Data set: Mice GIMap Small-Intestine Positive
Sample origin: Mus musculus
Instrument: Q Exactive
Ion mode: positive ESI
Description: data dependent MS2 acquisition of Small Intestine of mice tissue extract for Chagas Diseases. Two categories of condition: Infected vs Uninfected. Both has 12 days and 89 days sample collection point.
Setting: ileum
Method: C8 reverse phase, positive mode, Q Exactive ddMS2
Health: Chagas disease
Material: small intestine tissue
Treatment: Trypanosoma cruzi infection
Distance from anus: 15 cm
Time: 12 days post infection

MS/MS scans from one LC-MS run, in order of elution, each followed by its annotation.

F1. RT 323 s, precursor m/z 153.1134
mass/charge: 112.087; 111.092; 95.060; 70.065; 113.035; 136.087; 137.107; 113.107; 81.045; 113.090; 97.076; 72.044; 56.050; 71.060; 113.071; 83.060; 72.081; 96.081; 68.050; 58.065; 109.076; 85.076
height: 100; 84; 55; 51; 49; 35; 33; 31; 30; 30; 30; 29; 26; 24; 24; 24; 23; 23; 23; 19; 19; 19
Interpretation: Ion formula C7H13N4+; adduct and structure open. Confidence 0.96.

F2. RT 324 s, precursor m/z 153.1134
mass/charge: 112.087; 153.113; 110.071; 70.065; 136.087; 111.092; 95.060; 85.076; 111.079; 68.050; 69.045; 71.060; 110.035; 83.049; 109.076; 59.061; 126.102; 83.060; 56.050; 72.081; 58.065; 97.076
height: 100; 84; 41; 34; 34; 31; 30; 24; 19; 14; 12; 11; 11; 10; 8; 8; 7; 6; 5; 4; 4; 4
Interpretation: Ion formula C7H13N4+; adduct and structure open. Confidence 0.99.

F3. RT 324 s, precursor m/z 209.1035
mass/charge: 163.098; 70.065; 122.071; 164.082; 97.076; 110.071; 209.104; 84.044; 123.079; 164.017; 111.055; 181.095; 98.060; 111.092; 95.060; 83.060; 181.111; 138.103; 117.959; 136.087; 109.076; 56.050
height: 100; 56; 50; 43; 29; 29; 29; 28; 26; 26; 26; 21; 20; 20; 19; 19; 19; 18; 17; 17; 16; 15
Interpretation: Ion formula C9H13N4O2+; adduct and structure open. Likely class: Carboxylic acids and derivatives. Confidence 0.99.
Ranked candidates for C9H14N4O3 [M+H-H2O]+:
- Carnosine, NCCC(=O)NC(Cc1cnc[nH]1)C(=O)O, p=0.22
- other, p=0.78
